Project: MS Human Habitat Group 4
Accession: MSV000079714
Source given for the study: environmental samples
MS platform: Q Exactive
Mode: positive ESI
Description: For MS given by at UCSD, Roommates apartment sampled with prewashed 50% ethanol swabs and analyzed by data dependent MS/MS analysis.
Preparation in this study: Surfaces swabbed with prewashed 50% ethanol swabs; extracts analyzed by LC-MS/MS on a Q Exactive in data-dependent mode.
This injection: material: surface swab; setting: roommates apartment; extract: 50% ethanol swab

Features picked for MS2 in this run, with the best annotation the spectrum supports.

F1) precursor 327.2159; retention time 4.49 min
over 50% | 121.1013 [C9H13+], 273.1844 [C18H25O2+], 291.1949 [C18H27O3+]
15 to 50% | 81.0704 [C6H9+], 93.0703 [C7H9+], 95.0859 [C7H11+], 107.0857 [C8H11+], 109.1014 [C8H13+], 131.0855 [C10H11+], 133.1011, 135.1167 [C10H15+], 145.1010 [C11H13+], 147.1167 [C11H15+], 245.1896 [C17H25O+], 255.1739 [C18H23O+], 263.2002 [C17H27O2+], 274.1878, 292.1983
4 to 15% | 79.0547 [C6H7+], 83.0861 [C6H11+], 91.0546 [C7H7+], 105.0701 [C8H9+], 119.0857 [C9H11+], 125.0960 [C8H13O+], 149.0959 [C10H13O+], 149.1322 [C11H17+], 157.1010 [C12H13+], 159.1167 [C12H15+], 161.0959 [C11H13O+], 163.1117 [C11H15O+], 171.1165 [C13H15+], 175.1115 [C12H15O+], 193.1221 [C12H17O2+], 227.1792 [C17H23+], 264.2037, 309.2054 [C18H29O4+]
Call: C18H31O5+; most likely C18H30O5 as [M+H]+. No structure assigned.

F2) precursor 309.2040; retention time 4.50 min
over 50% | 81.0704 [C6H9+], 93.0702 [C7H9+], 121.1012 [C9H13+], 137.0596 [C8H9O2+], 162.0672 [C10H10O2+•], 273.1843 [C18H25O2+], 291.1949 [C18H27O3+]
15 to 50% | 79.0547 [C6H7+], 91.0546 [C7H7+], 95.0858 [C7H11+], 105.0701 [C8H9+], 107.0493 [C7H7O+], 107.0857 [C8H11+], 109.1014 [C8H13+], 119.0856 [C9H11+], 131.0855 [C10H11+], 133.0647 [C9H9O+], 133.1010, 135.1167 [C10H15+], 145.1010 [C11H13+], 147.0803 [C10H11O+], 147.1166 [C11H15+], 157.1010 [C12H13+], 159.1165 [C12H15+], 161.0595 [C10H9O2+], 161.0958 [C11H13O+], 163.1114 [C11H15O+], 171.1166, 175.1114 [C12H15O+], 193.1220 [C12H17O2+], 235.0748, 255.1738 [C18H23O+], 263.2002 [C17H27O2+], 267.1011, 274.1875, 292.1981
Call: Ion formula C18H29O4+; adduct and structure open.

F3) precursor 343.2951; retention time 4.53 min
over 50% | 240.2318 [C15H30NO+]
15 to 50% | 241.2351, 273.1844, 291.1948
4 to 15% | 81.0704 [C6H9+], 95.0859 [C7H11+], 107.0857 [C8H11+], 121.1012 [C9H13+], 135.1167 [C10H15+], 263.2001, 282.2421 [C17H32NO2+], 309.2054, 343.2980 [precursor]
up to 4% | 93.0702, 109.1014, 170.1538, 254.2474, 255.1746, 292.1983
Call: Ion formula C19H39N2O3+; adduct and structure open.

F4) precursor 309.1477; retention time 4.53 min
over 50% | 137.0595 [C8H9O2+], 162.0673 [C10H10O2+•], 309.1476 [precursor]
15 to 50% | 107.0493 [C7H7O+], 133.0647 [C9H9O+], 147.0438 [C9H7O2+], 147.0802 [C10H11O+], 161.0595 [C10H9O2+], 163.0747 [C10H11O2+], 185.0959 [C13H13O+], 229.0855 [C14H13O3+], 235.0749 [C16H11O2+], 255.1010 [C16H15O3+], 267.1010 [C17H15O3+], 277.1217 [C19H17O2+]
4 to 15% | 81.0704 [C6H9+], 91.0546 [C7H7+], 93.0702 [C7H9+], 105.0701 [C8H9+], 117.0700 [C9H9+], 119.0856 [C9H11+], 121.0647 [C8H9O+], 131.0492 [C9H7O+], 131.0855 [C10H11+], 149.0596 [C9H9O2+], 157.0647 [C11H9O+], 157.1009 [C12H13+], 171.0801 [C12H11O+], 175.0751 [C11H11O2+], 201.0906 [C13H13O2+], 207.0801 [C15H11O+], 215.1060 [C14H15O2+], 236.0788, 249.1267 [C18H17O+], 273.1843, 291.1949
Call: Ion formula C20H21O3+; adduct and structure open.

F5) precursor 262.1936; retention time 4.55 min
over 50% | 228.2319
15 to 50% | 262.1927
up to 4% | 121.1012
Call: No annotation.

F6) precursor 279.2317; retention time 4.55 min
over 50% | 81.0704 [C6H9+], 95.0858 [C7H11+], 109.1013 [C8H13+], 121.1012 [C9H13+]
15 to 50% | 79.0547 [C6H7+], 83.0860 [C6H11+], 93.0702 [C7H9+], 97.0652 [C6H9O+], 99.0443, 105.0701 [C8H9+], 107.0857 [C8H11+], 109.0662, 111.0807 [C7H11O+], 113.0975, 119.0856 [C9H11+], 123.1168 [C9H15+], 125.0597, 133.1010, 135.1167 [C10H15+], 137.1325 [C10H17+], 147.1165 [C11H15+], 149.0231, 149.1323 [C11H17+], 151.1114 [C10H15O+], 153.1293, 159.1165, 173.1325, 175.1479, 243.2101 [C18H27+], 261.1852
4 to 15% | 85.1015, 97.1015 [C7H13+], 99.0807 [C6H11O+], 127.1117, 145.1009 [C11H13+], 163.1112 [C11H15O+]
Call: Tentative: FA 18:3 (C18H30O2, [M+H]+).

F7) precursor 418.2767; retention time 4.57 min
over 50% | 109.1014 [C8H13+], 229.1431 [C12H21O4+]
15 to 50% | 95.0859 [C7H11+], 118.0863, 173.1171 [C9H17O3+], 230.1467, 240.2318 [C15H30NO+], 301.2843, 383.2426 [C21H35O6+]
4 to 15% | 81.0711, 83.0861 [C6H11+], 89.0602 [C4H9O2+], 91.0556, 93.0702 [C7H9+], 95.0495 [C6H7O+], 97.0652 [C6H9O+], 97.1015 [C7H13+], 99.0444 [C5H7O2+], 105.0713, 107.0857 [C8H11+], 110.1047, 111.0806 [C7H11O+], 119.0871, 121.1026, 123.0820, 125.0960 [C8H13O+], 133.0860, 133.1028, 137.0959 [C9H13O+], 147.1167 [C11H15+], 155.1063 [C9H15O2+], 227.1268 [C12H19O4+], 229.1220 [C15H17O2+], 241.2358, 302.2881, 384.2456
Call: Ion formula C21H40NO7+; adduct and structure open.

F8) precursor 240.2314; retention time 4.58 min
over 50% | 240.2318 [precursor]
15 to 50% | 214.2162 [C13H28NO+]
4 to 15% | 81.0704 [C6H9+], 95.0859 [C7H11+], 109.1014 [C8H13+], 183.1742 [C12H23O+], 209.0594
up to 4% | 82.0745, 83.0860 [C6H11+], 85.0652 [C5H9O+], 85.1016 [C6H13+], 86.0604 [C4H8NO+], 93.0703 [C7H9+], 96.0901, 97.0659, 97.1016 [C7H13+], 99.0807 [C6H11O+], 107.0858 [C8H11+], 110.1060, 111.0818, 111.1182, 121.1013 [C9H13+], 123.1168 [C9H15+], 125.0975, 135.1183, 165.1658, 181.1613, 210.0627, 211.2086, 212.2115, 223.1719
Call: Ion formula C15H30NO+; adduct and structure open.

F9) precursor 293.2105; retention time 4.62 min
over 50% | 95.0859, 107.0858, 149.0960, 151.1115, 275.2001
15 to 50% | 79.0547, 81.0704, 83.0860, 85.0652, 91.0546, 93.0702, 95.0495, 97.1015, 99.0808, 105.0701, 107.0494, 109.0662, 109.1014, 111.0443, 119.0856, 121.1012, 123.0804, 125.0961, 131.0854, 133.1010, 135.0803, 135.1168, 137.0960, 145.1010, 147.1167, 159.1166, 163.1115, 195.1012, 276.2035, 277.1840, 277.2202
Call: No confident match or formula.

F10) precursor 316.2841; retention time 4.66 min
over 50% | 280.2630 [C18H34NO+]
15 to 50% | 81.0704 [C6H9+], 95.0859 [C7H11+], 97.1015 [C7H13+], 101.0600 [C5H9O2+], 109.1014 [C8H13+], 111.0443 [C6H7O2+], 113.0599 [C6H9O2+], 129.0545 [C6H9O3+], 135.1167 [C10H15+], 153.1272 [C10H17O+], 171.1377 [C10H19O2+], 250.2526 [C17H32N+], 281.2666, 283.1899
4 to 15% | 83.0860 [C6H11+], 85.0652 [C5H9O+], 91.0546 [C7H7+], 93.0703 [C7H9+], 97.0652 [C6H9O+], 107.0858 [C8H11+], 111.1170 [C8H15+], 121.1013 [C9H13+], 123.1168 [C9H15+], 133.1012, 137.1324 [C10H17+], 147.0651, 183.1742 [C12H23O+], 237.1843, 260.2369, 262.2527 [C18H32N+], 265.1792, 271.2050, 278.2474, 298.2733 [C18H36NO2+], 316.2882 [precursor]
Call: C18H38NO3+; most likely C18H37NO3 as [M+H]+. No structure assigned.

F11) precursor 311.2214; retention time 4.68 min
over 50% | 81.0704 [C6H9+], 87.0445 [C4H7O2+], 93.0703 [C7H9+], 95.0859 [C7H11+], 107.0857 [C8H11+], 109.1014 [C8H13+], 155.1064 [C9H15O2+], 275.2045, 293.2102 [C18H29O3+]
15 to 50% | 79.0547 [C6H7+], 83.0860 [C6H11+], 91.0546 [C7H7+], 95.0495 [C6H7O+], 97.1016 [C7H13+], 99.0444 [C5H7O2+], 99.0807 [C6H11O+], 105.0701 [C8H9+], 111.0807 [C7H11O+], 115.0391 [C5H7O3+], 119.0856 [C9H11+], 121.1012 [C9H13+], 123.0805 [C8H11O+], 123.1184, 125.0963 [C8H13O+], 133.1011, 135.1185, 137.0959 [C9H13O+], 139.1116 [C9H15O+], 149.0963 [C10H13O+], 151.1116 [C10H15O+], 159.1189, 163.1114 [C11H15O+], 163.1481 [C12H19+], 177.1274 [C12H17O+], 277.2201, 311.2249 [precursor]
Call: Ion formula C18H31O4+; adduct and structure open.

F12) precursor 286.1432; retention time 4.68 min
over 50% | 201.0544 [C12H9O3+], 286.1433 [precursor]
15 to 50% | 135.0440 [C8H7O2+], 202.0577, 240.2318
4 to 15% | 95.0859 [C7H11+], 112.0759 [C6H10NO+], 171.0438 [C11H7O2+], 241.2352
up to 4% | 84.0813, 115.0542, 143.0490, 173.0595, 268.2263
Call: Ion formula C17H20NO3+; adduct and structure open.

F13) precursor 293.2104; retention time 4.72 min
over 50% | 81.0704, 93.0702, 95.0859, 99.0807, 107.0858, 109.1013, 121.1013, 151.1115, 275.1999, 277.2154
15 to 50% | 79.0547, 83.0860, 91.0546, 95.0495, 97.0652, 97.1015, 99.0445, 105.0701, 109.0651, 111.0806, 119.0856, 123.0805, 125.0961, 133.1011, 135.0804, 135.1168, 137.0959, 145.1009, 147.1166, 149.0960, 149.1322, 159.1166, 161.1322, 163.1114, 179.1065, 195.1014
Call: No annotation.

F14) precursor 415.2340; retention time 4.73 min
over 50% | 97.1015 [C7H13+], 119.0856 [C9H11+], 125.0961 [C8H13O+], 189.1119 [C9H17O4+], 297.2420 [C18H33O3+]
15 to 50% | 81.0704 [C6H9+], 83.0860 [C6H11+], 89.0602 [C4H9O2+], 93.0703 [C7H9+], 95.0859 [C7H11+], 107.0858 [C8H11+], 109.1014 [C8H13+], 118.0864, 199.0726, 227.1274 [C12H19O4+], 228.2318
4 to 15% | 79.0547 [C6H7+], 98.1050, 98.9846, 99.0443 [C5H7O2+], 101.0963 [C6H13O+], 111.0819, 121.1028, 124.9999, 126.0997, 133.0862, 135.0804 [C9H11O+], 143.0102, 153.0930, 170.1172, 171.1015 [C9H15O3+], 190.1182, 226.1433, 228.1306, 229.1428 [C12H21O4+], 397.2286
Call: Ion formula C21H35O8+; adduct and structure open.

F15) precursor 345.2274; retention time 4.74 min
over 50% | 125.0961 [C8H13O+], 175.0963 [C8H15O4+], 189.1118 [C9H17O4+]
15 to 50% | 83.0860 [C6H11+], 91.0546 [C7H7+], 97.1015 [C7H13+], 111.0806 [C7H11O+], 119.0856 [C9H11+], 139.1116 [C9H15O+], 157.0857 [C8H13O3+], 171.1015 [C9H15O3+], 254.2472
4 to 15% | 79.0547 [C6H7+], 81.0704 [C6H9+], 93.0702 [C7H9+], 95.0858 [C7H11+], 107.0857 [C8H11+], 109.1013 [C8H13+], 120.0809, 121.1011 [C9H13+], 129.0911 [C7H13O2+], 135.0804 [C9H11O+], 135.1167 [C10H15+], 139.0752 [C8H11O2+], 148.0867, 153.0908 [C9H13O2+], 153.1271 [C10H17O+], 157.1219 [C9H17O2+], 176.0998, 190.1152, 203.1064, 203.1276 [C10H19O4+], 226.2161, 241.2351, 309.2054 [C18H29O4+], 327.2170 [C18H31O5+]
Call: C18H33O6+; most likely C18H32O6 as [M+H]+. No structure assigned.
Structure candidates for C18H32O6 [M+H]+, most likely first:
- 0.10 O=C(O)CCCCCCCCCOC(=O)CCCCCCC(=O)O (in silico)
- 0.90 something else

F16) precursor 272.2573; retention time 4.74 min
over 50% | 211.2054 [C14H27O+], 272.2577 [precursor]
15 to 50% | 212.2083, 212.2369 [C14H30N+], 240.2318 [C15H30NO+]
4 to 15% | 81.0704 [C6H9+], 95.0859 [C7H11+], 104.0709 [C4H10NO2+], 109.1013 [C8H13+], 241.2352, 254.2473 [C16H32NO+]
up to 4% | 83.0860, 85.1016, 97.1016
Call: Ion formula C16H34NO2+; adduct and structure open.

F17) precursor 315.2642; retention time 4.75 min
over 50% | 115.0867 [C5H11N2O+], 226.2162 [C14H28NO+], 254.2108 [C15H28NO2+]
15 to 50% | 95.0859 [C7H11+], 97.1015 [C7H13+], 101.0600 [C5H9O2+], 116.0707 [C5H10NO2+], 254.2469 [C16H32NO+], 255.2142, 287.2687 [C16H35N2O2+], 315.2630 [precursor]
4 to 15% | 81.0704 [C6H9+], 83.0860 [C6H11+], 85.1017 [C6H13+], 100.0760 [C5H10NO+], 107.0858 [C8H11+], 109.1013 [C8H13+], 111.0443 [C6H7O2+], 116.0901, 121.1012 [C9H13+], 123.1168 [C9H15+], 125.0961 [C8H13O+], 129.0546 [C6H9O3+], 133.0965, 135.1168 [C10H15+], 147.0649, 149.0594 [C9H9O2+], 169.1584 [C11H21O+], 212.2005 [C13H26NO+], 227.2196, 245.0696, 256.2270 [C15H30NO2+], 270.2421 [C16H32NO2+], 271.2048, 297.2531 [C17H33N2O2+], 299.2008
Call: C17H35N2O3+; most likely C17H34N2O3 as [M+H]+. No structure assigned.
Structure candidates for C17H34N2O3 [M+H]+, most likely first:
- 0.16 2-amino-5-(dodecanoylamino)pentanoic acid, CCCCCCCCCCCC(=O)NCCCC(N)C(=O)O
- 0.09 4-(dodecanoylamino)butylcarbamic acid, CCCCCCCCCCCC(=O)NCCCCNC(=O)O
- 0.75 something else

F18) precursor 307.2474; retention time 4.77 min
over 50% | 89.0601 [C4H9O2+]
15 to 50% | 133.0858, 195.1224 [C8H19O5+], 249.0654
4 to 15% | 90.0634, 107.0705 [C4H11O3+], 151.0963 [C6H15O4+], 177.1119 [C8H17O4+], 196.1257, 277.0601
up to 4% | 95.0859, 134.0892, 272.2574, 281.0916, 291.1949
Call: C16H35O5+; most likely C16H34O5 as [M+H]+. No structure assigned.
Structure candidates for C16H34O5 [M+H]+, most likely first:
- 0.34 CCCCCCCCOCCOCCOCCOCCO
- 0.66 something else
